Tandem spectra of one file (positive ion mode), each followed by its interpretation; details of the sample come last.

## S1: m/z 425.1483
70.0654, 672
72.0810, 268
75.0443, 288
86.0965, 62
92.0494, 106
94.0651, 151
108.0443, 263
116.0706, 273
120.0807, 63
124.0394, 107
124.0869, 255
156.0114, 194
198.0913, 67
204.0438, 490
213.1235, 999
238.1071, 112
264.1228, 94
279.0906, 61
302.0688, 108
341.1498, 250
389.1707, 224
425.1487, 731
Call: Likely formula C18H24N4O6S ([M+H]+, ion C18H25N4O6S+). Confidence 0.90. RT 133 s.
Fragment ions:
- 425.1487 = C18H25N4O6S+ (precursor)
- 302.0688 = C12H16NO6S+
- 279.0906 = C12H15N4O2S+
- 264.1228 = C14H18NO4+
- 238.1071 = C12H16NO4+
- 213.1235 = C10H17N2O3+
- 156.0114 = C6H6NO2S+
- 124.0869 = C6H10N3+
- 124.0394 = C6H6NO2+
- 120.0807 = C8H10N+
- 116.0706 = C5H10NO2+
- 108.0443 = C6H6NO+
- 94.0651 = C6H8N+
- 92.0494 = C6H6N+
- 86.0965 = C5H12N+
- 75.0443 = C3H7O2+
- 72.0810 = C4H10N+
- 70.0654 = C4H8N+
Chance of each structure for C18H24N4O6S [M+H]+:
- Cc1cc(C)nc(NS(=O)(=O)c2ccc(NC3OC(C)C(O)C(O)C3O)cc2)n1 (in silico), p=22%
- not listed, p=78%

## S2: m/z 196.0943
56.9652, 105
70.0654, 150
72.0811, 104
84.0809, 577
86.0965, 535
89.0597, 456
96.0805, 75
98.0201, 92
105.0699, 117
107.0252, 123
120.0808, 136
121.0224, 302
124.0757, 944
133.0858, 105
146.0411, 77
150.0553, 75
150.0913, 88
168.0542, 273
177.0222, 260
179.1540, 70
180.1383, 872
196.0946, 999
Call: Likely formula C8H15NO3 ([M+Na]+, ion C8H15NNaO3+). Another ion of the same compound would help confirm this. Confidence 0.91. RT 136 s.
Fragment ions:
- 196.0946 = C8H15NNaO3+ (precursor)
- 133.0858 = C6H13O3+ (C2H2NNa lost)
- 124.0757 = C7H10NO+ (CH5NaO2 lost)
- 120.0808 = C8H10N+ (H5NaO3 lost)
- 105.0699 = C8H9+ (H6NNaO3 lost)
- 96.0805 = C6H10N+
- 89.0597 = C4H9O2+
- 86.0965 = C5H12N+
- 84.0809 = C5H10N+
- 72.0811 = C4H10N+
- 70.0654 = C4H8N+

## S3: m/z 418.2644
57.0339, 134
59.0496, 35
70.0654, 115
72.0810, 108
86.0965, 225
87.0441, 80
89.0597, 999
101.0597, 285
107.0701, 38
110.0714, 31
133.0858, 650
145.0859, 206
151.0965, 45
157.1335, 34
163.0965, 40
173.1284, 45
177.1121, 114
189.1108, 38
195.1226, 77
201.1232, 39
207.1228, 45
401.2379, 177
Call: Ion formula C17H40NO10+; adduct and structure open. Confidence 0.99. RT 137 s.
Fragment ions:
- 401.2379 = C17H37O10+ (NH3 lost)
- 207.1228 = C9H19O5+
- 195.1226 = C8H19O5+
- 177.1121 = C8H17O4+
- 151.0965 = C6H15O4+
- 145.0859 = C7H13O3+
- 133.0858 = C6H13O3+
- 101.0597 = C5H9O2+
- 89.0597 = C4H9O2+
- 87.0441 = C4H7O2+
- 57.0339 = C3H5O+

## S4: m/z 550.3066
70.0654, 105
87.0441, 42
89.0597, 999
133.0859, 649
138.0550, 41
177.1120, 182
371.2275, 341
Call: Likely formula C22H44O14 ([M+NH4]+, ion C22H48NO14+). Confidence 0.99. RT 138 s.
Fragment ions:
- 371.2275 = C16H35O9+
- 177.1120 = C8H17O4+
- 133.0859 = C6H13O3+
- 89.0597 = C4H9O2+
- 87.0441 = C4H7O2+
Chance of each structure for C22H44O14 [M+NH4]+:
- OCCOCCOCCOCCOCCOCCOCCOCCOC1OC(CO)C(O)C(O)C1O (in silico), p=20%
- not listed, p=80%

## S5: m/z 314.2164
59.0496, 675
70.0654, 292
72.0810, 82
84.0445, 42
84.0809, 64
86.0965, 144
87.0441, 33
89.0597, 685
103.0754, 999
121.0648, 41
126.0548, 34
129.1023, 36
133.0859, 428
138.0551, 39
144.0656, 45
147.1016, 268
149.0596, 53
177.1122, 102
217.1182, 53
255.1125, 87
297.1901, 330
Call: Ion formula C13H32NO7+; adduct and structure open. Class: Organooxygen compounds. Confidence 1.00. RT 145 s.
Fragment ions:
- 297.1901 = C13H29O7+ (NH3 lost)
- 149.0596 = C9H9O2+
- 147.1016 = C7H15O3+
- 133.0859 = C6H13O3+
- 121.0648 = C8H9O+
- 103.0754 = C5H11O2+
- 89.0597 = C4H9O2+
- 59.0496 = C3H7O+

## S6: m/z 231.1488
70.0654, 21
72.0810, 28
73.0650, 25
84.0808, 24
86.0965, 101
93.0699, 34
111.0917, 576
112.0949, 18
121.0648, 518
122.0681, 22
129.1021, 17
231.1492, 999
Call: Ion formula C14H19N2O+; adduct and structure open. Confidence 0.97. RT 146 s.
Fragment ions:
- 231.1492 = C14H19N2O+ (precursor)
- 121.0648 = C8H9O+
- 111.0917 = C6H11N2+
- 93.0699 = C7H9+
- 86.0965 = C5H12N+
- 84.0808 = C5H10N+
- 73.0650 = C4H9O+
- 72.0810 = C4H10N+

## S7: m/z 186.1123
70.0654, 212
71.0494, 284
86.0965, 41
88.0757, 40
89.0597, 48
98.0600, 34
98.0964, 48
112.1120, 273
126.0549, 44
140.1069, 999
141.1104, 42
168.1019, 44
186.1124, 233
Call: Ion formula C9H16NO3+; adduct and structure open. Confidence 1.00. RT 146 s.
Fragment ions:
- 186.1124 = C9H16NO3+ (precursor)
- 168.1019 = C9H14NO2+ (H2O lost)
- 140.1069 = C8H14NO+ (CH2O2 lost)
- 126.0549 = C6H8NO2+ (C3H8O lost)
- 112.1120 = C7H14N+ (C2H2O3 lost)
- 98.0964 = C6H12N+ (C3H4O3 lost)
- 89.0597 = C4H9O2+ (C5H7NO lost)
- 86.0965 = C5H12N+
- 71.0494 = C4H7O+
- 70.0654 = C4H8N+

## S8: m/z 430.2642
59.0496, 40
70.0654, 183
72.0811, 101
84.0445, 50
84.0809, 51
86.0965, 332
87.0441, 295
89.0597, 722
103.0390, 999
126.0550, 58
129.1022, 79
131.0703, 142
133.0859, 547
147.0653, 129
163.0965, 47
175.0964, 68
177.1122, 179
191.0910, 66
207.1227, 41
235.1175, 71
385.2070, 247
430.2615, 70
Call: Ion formula C18H40NO10+; adduct and structure open. Confidence 1.00. RT 149 s.
Fragment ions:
- 430.2615 = C18H40NO10+ (precursor)
- 385.2070 = C16H33O10+ (C2H7N lost)
- 235.1175 = C10H19O6+
- 207.1227 = C9H19O5+
- 191.0910 = C8H15O5+
- 177.1122 = C8H17O4+
- 175.0964 = C8H15O4+
- 163.0965 = C7H15O4+
- 147.0653 = C6H11O4+
- 133.0859 = C6H13O3+
- 131.0703 = C6H11O3+
- 103.0390 = C4H7O3+
- 89.0597 = C4H9O2+
- 87.0441 = C4H7O2+

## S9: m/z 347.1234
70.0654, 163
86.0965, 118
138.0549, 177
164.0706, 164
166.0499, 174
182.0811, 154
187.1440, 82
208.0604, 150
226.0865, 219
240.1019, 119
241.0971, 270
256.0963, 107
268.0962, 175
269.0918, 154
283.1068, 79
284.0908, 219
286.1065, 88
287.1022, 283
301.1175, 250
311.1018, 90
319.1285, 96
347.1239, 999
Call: Likely formula C17H18N2O6 ([M+H]+, ion C17H19N2O6+). Confidence 0.79. RT 149 s.
Fragment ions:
- 347.1239 = C17H19N2O6+ (precursor)
- 319.1285 = C16H19N2O5+ (CO lost)
- 311.1018 = C17H15N2O4+ (2 H2O lost)
- 301.1175 = C16H17N2O4+ (CH2O2 lost)
- 287.1022 = C15H15N2O4+ (C2H4O2 lost)
- 286.1065 = C16H16NO4+ (CH3NO2 lost)
- 284.0908 = C16H14NO4+ (CH5NO2 lost)
- 283.1068 = C16H15N2O3+ (CH2O2 + H2O lost)
- 269.0918 = C15H13N2O3+ (C2H6O3 lost)
- 268.0962 = C16H14NO3+ (CH5NO3 lost)
- 256.0963 = C15H14NO3+ (C2H5NO3 lost)
- 241.0971 = C14H13N2O2+
- 240.1019 = C15H14NO2+
- 226.0865 = C14H12NO2+
- 208.0604 = C10H10NO4+
- 182.0811 = C9H12NO3+
- 166.0499 = C8H8NO3+
- 164.0706 = C9H10NO2+
- 138.0549 = C7H8NO2+
- 86.0965 = C5H12N+
- 70.0654 = C4H8N+

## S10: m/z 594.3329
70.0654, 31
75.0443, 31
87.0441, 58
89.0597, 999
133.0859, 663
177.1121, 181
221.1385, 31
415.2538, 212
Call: Likely formula C24H48O15 ([M+NH4]+, ion C24H52NO15+). Class: Organooxygen compounds. Confidence 0.99. RT 150 s.
Fragment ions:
- 415.2538 = C18H39O10+
- 177.1121 = C8H17O4+
- 133.0859 = C6H13O3+
- 89.0597 = C4H9O2+
- 87.0441 = C4H7O2+
Chance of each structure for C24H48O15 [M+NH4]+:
- OCCOCCOCCOCCOCCOCCOCCOCCOCCOC1OC(CO)C(O)C(O)C1O (in silico), p=21%
- not listed, p=79%

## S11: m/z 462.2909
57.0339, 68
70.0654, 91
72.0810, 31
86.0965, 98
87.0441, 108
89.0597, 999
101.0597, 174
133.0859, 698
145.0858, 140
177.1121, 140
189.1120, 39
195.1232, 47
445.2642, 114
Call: Ion formula C19H44NO11+; adduct and structure open. Confidence 0.99. RT 150 s.
Fragment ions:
- 445.2642 = C19H41O11+ (NH3 lost)
- 195.1232 = C8H19O5+
- 177.1121 = C8H17O4+
- 145.0858 = C7H13O3+
- 133.0859 = C6H13O3+
- 101.0597 = C5H9O2+
- 89.0597 = C4H9O2+
- 87.0441 = C4H7O2+
- 57.0339 = C3H5O+

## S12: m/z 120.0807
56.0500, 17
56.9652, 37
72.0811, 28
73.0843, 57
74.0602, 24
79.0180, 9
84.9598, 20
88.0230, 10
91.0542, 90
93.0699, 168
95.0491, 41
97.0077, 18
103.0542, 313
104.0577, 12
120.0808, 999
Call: Ion formula C8H10N+; adduct and structure open. Confidence 1.00. RT 151 s.
Fragment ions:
- 120.0808 = C8H10N+ (precursor)
- 103.0542 = C8H7+ (NH3 lost)
- 93.0699 = C7H9+ (HCN lost)
- 91.0542 = C7H7+ (CH3N lost)
- 56.0500 = C3H6N+ (C5H4 lost)

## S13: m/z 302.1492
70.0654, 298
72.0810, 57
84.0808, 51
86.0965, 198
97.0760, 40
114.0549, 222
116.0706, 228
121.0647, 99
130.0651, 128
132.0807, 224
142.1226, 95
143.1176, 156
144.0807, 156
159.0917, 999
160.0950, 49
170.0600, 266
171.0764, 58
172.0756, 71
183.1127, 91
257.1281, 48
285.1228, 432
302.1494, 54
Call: trp-pro, NC(Cc1c[nH]c2ccccc12)C(=O)N1CCCC1C(=O)O or a close isomer (C16H19N3O3, [M+H]+). Class: Carboxylic acids and derivatives. Confidence 0.91. RT 152 s.
Fragment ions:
- 302.1494 = C16H20N3O3+ (precursor)
- 285.1228 = C16H17N2O3+ (NH3 lost)
- 257.1281 = C15H17N2O2+ (CH3NO lost)
- 183.1127 = C9H15N2O2+
- 172.0756 = C11H10NO+
- 171.0764 = C7H11N2O3+
- 170.0600 = C11H8NO+
- 159.0917 = C10H11N2+
- 144.0807 = C10H10N+
- 143.1176 = C7H15N2O+
- 142.1226 = C8H16NO+
- 132.0807 = C9H10N+
- 130.0651 = C9H8N+
- 121.0647 = C8H9O+
- 116.0706 = C5H10NO2+
- 114.0549 = C5H8NO2+
- 97.0760 = C5H9N2+
- 86.0965 = C5H12N+
- 84.0808 = C5H10N+
- 72.0810 = C4H10N+
- 70.0654 = C4H8N+
Chance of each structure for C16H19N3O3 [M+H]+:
- trp-pro, NC(Cc1c[nH]c2ccccc12)C(=O)N1CCCC1C(=O)O, p=91%
- not listed, p=9%

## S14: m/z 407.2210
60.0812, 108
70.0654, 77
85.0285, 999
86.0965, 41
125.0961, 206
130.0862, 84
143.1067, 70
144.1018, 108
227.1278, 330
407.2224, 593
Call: Likely formula C18H34N2O6S ([M+H]+, ion C18H35N2O6S+). Confidence 0.91. RT 153 s.
Fragment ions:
- 407.2224 = C18H35N2O6S+ (precursor)
- 227.1278 = C12H19O4+
- 144.1018 = C7H14NO2+
- 143.1067 = C8H15O2+
- 130.0862 = C6H12NO2+
- 125.0961 = C8H13O+
- 86.0965 = C5H12N+
- 85.0285 = C4H5O2+
- 70.0654 = C4H8N+
- 60.0812 = C3H10N+
Chance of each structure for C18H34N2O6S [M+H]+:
- CCCCCC(CC(=O)OC(CC(=O)[O-])C[N+](C)(C)C)SCC(N)C(=O)O (in silico), p=19%
- not listed, p=81%

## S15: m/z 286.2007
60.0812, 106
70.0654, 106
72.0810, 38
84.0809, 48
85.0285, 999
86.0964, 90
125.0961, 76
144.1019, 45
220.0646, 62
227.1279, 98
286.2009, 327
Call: acylcarnitine; CAR 8:1; C15H27NO4; [M+H]+. RT 153 s.
Fragment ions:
- 286.2009 = C15H28NO4+ (precursor)
- 227.1279 = C12H19O4+ (C3H9N lost)
- 144.1019 = C7H14NO2+
- 125.0961 = C8H13O+
- 86.0964 = C5H12N+
- 85.0285 = C4H5O2+
- 84.0809 = C5H10N+
- 70.0654 = C4H8N+
- 60.0812 = C3H10N+

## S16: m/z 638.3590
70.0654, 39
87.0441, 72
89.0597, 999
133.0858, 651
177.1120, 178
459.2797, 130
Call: Likely formula C26H52O16 ([M+NH4]+, ion C26H56NO16+). Confidence 0.97. RT 154 s.
Fragment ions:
- 459.2797 = C20H43O11+
- 177.1120 = C8H17O4+
- 133.0858 = C6H13O3+
- 89.0597 = C4H9O2+
- 87.0441 = C4H7O2+
Chance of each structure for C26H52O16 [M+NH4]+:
- OCCOCCOCCOCCOCCOCCOCCOCCOCCOCCOC1OC(CO)C(O)C(O)C1O (in silico), p=18%
- OCCOCCOCCOCCOCCOCCOCCOCCOCCOCCOCC1OC(O)C(O)C(O)C1O, p=4%
- not listed, p=78%

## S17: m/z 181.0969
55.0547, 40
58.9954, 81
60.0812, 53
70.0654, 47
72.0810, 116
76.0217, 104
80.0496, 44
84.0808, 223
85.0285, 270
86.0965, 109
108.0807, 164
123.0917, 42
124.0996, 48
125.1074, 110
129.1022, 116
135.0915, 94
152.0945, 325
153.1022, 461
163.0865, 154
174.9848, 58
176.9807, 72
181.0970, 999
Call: Ion formula C9H13N2O2+; adduct and structure open. Confidence 0.99. RT 155 s.
Fragment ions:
- 181.0970 = C9H13N2O2+ (precursor)
- 163.0865 = C9H11N2O+ (H2O lost)
- 153.1022 = C8H13N2O+ (CO lost)
- 152.0945 = C8H12N2O+•
- 135.0915 = C8H11N2+ (CH2O2 lost)
- 125.1074 = C7H13N2+ (C2O2 lost)
- 123.0917 = C7H11N2+ (C2H2O2 lost)
- 108.0807 = C7H10N+ (C2H3NO2 lost)
- 85.0285 = C4H5O2+ (C5H8N2 lost)
- 84.0808 = C5H10N+ (C4H3NO2 lost)
- 80.0496 = C5H6N+
- 72.0810 = C4H10N+
- 70.0654 = C4H8N+
- 60.0812 = C3H10N+
- 55.0547 = C4H7+

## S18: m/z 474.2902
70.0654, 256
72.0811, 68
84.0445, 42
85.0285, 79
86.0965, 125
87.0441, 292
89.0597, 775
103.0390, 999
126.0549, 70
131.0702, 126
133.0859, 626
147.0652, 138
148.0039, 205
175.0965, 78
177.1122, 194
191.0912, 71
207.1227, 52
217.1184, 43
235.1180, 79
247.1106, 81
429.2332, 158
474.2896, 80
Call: Ion formula C20H44NO11+; adduct and structure open. Confidence 0.96. RT 159 s.
Fragment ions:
- 474.2896 = C20H44NO11+ (precursor)
- 429.2332 = C18H37O11+ (C2H7N lost)
- 235.1180 = C10H19O6+
- 207.1227 = C9H19O5+
- 191.0912 = C8H15O5+
- 177.1122 = C8H17O4+
- 175.0965 = C8H15O4+
- 147.0652 = C6H11O4+
- 133.0859 = C6H13O3+
- 131.0702 = C6H11O3+
- 103.0390 = C4H7O3+
- 89.0597 = C4H9O2+
- 87.0441 = C4H7O2+
- 85.0285 = C4H5O2+

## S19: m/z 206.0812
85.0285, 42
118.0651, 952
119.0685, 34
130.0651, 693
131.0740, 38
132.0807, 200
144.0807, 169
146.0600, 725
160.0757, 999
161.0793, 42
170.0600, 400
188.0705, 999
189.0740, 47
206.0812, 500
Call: Putatively Indolelactic acid (C11H11NO3, [M+H]+): O=C(O)C(O)Cc1c[nH]c2ccccc12 A positional isomer or stereoisomer could give the same spectrum. RT 161 s.
Fragment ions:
- 206.0812 = C11H12NO3+ (precursor)
- 188.0705 = C11H10NO2+ (H2O lost)
- 170.0600 = C11H8NO+ (2 H2O lost)
- 160.0757 = C10H10NO+ (CH2O2 lost)
- 146.0600 = C9H8NO+ (C2H4O2 lost)
- 144.0807 = C10H10N+ (CH2O3 lost)
- 132.0807 = C9H10N+ (piece *Cc1c[nH]c2ccccc12)
- 130.0651 = C9H8N+ indolylmethyl (quinolinium)
- 118.0651 = C8H8N+ (piece *c1c[nH]c2ccccc12)

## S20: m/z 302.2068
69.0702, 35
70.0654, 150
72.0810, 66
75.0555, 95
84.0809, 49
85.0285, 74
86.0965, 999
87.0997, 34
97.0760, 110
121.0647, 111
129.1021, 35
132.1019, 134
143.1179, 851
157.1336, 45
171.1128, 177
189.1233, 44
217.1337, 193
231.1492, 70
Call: Likely formula C14H27N3O4 ([M+H]+, ion C14H28N3O4+). Confidence 0.96. RT 161 s.
Fragment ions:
- 231.1492 = C14H19N2O+ (H9NO3 lost)
- 217.1337 = C13H17N2O+ (CH11NO3 lost)
- 189.1233 = C8H17N2O3+
- 171.1128 = C8H15N2O2+
- 157.1336 = C8H17N2O+
- 143.1179 = C7H15N2O+
- 132.1019 = C6H14NO2+
- 121.0647 = C8H9O+
- 97.0760 = C5H9N2+
- 86.0965 = C5H12N+
- 85.0285 = C4H5O2+
- 84.0809 = C5H10N+
- 75.0555 = C2H7N2O+
- 72.0810 = C4H10N+
- 70.0654 = C4H8N+
Chance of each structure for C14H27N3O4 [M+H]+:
- Gly-Ile-Ile, CCC(C)C(NC(=O)C(NC(=O)CN)C(C)CC)C(=O)O, p=17%
- Gly-Leu-Ile, CCC(C)C(NC(=O)C(CC(C)C)NC(=O)CN)C(=O)O, p=5%
- Gly-Ile-Leu, CCC(C)C(NC(=O)CN)C(=O)NC(CC(C)C)C(=O)O, p=4%
- not listed, p=74%

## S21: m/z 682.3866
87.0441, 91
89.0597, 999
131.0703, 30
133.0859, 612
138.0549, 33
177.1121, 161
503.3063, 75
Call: Likely formula C28H56O17 ([M+NH4]+, ion C28H60NO17+). Confidence 0.94. RT 162 s.
Fragment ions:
- 503.3063 = C22H47O12+
- 177.1121 = C8H17O4+
- 133.0859 = C6H13O3+
- 89.0597 = C4H9O2+
- 87.0441 = C4H7O2+
Chance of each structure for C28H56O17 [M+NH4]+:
- OCCOCCOCCOCCOCCOCCOCCOCCOCCOCCOCCOC1OC(CO)C(O)C(O)C1O (in silico), p=16%
- not listed, p=84%

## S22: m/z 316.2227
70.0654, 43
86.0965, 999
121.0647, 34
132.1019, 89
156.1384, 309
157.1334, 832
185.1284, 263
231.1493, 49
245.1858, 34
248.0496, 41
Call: Likely formula C15H29N3O4 ([M+H]+, ion C15H30N3O4+). Confidence 0.98. RT 167 s.
Fragment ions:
- 231.1493 = C14H19N2O+ (CH11NO3 lost)
- 185.1284 = C9H17N2O2+
- 157.1334 = C8H17N2O+
- 156.1384 = C9H18NO+
- 132.1019 = C6H14NO2+
- 86.0965 = C5H12N+
- 70.0654 = C4H8N+
Chance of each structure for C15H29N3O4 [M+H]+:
- Ala-Ile-Ile, CCC(C)C(NC(=O)C(NC(=O)C(C)N)C(C)CC)C(=O)O, p=8%
- Ala-Ile-Leu, CCC(C)C(NC(=O)C(C)N)C(=O)NC(CC(C)C)C(=O)O, p=6%
- Ala-Leu-Ile, CCC(C)C(NC(=O)C(CC(C)C)NC(=O)C(C)N)C(=O)O, p=5%
- Ala-Leu-Leu, CC(C)CC(NC(=O)C(CC(C)C)NC(=O)C(C)N)C(=O)O, p=3%
- not listed, p=78%

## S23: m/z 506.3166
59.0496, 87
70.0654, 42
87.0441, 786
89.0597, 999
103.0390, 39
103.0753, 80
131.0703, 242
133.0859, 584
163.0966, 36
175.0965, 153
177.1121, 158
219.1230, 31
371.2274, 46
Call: Likely formula C21H44O12 ([M+NH4]+, ion C21H48NO12+). Class: Organooxygen compounds. Confidence 0.96. RT 168 s.
Fragment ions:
- 371.2274 = C16H35O9+
- 177.1121 = C8H17O4+
- 175.0965 = C8H15O4+
- 133.0859 = C6H13O3+
- 131.0703 = C6H11O3+
- 103.0753 = C5H11O2+
- 89.0597 = C4H9O2+
- 87.0441 = C4H7O2+
- 59.0496 = C3H7O+

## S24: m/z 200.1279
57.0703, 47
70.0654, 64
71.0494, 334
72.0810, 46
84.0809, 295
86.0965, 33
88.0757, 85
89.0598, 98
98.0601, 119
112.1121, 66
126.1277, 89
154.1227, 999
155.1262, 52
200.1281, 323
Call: Ion formula C10H18NO3+; adduct and structure open. Confidence 1.00. RT 169 s.
Fragment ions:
- 200.1281 = C10H18NO3+ (precursor)
- 154.1227 = C9H16NO+ (CH2O2 lost)
- 126.1277 = C8H16N+ (C2H2O3 lost)
- 112.1121 = C7H14N+ (C3H4O3 lost)
- 98.0601 = C5H8NO+
- 89.0598 = C4H9O2+
- 88.0757 = C4H10NO+
- 84.0809 = C5H10N+
- 72.0810 = C4H10N+
- 71.0494 = C4H7O+
- 70.0654 = C4H8N+
- 57.0703 = C4H9+
Chance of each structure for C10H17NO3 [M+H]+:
- CC(C)CC1=NC(C)(C(C)O)OC1=O, p=16%
- not listed, p=84%

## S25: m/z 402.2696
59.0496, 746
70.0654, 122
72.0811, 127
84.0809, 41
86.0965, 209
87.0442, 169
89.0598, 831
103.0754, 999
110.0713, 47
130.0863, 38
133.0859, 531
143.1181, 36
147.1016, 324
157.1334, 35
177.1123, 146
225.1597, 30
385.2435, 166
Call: Ion formula C17H40NO9+; adduct and structure open. Confidence 1.00. RT 169 s.
Fragment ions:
- 385.2435 = C17H37O9+ (NH3 lost)
- 177.1123 = C8H17O4+
- 147.1016 = C7H15O3+
- 133.0859 = C6H13O3+
- 103.0754 = C5H11O2+
- 89.0598 = C4H9O2+
- 87.0442 = C4H7O2+
- 59.0496 = C3H7O+

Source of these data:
Source: Homo sapiens
Mass spectrometer: Q Exactive
Study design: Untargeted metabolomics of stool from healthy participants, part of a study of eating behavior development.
Method: C18 RP-UHPLC, Q Exactive, positive mode
Material: stool
Clinical group: healthy
Extract: ethanol-water (9:1)
Title: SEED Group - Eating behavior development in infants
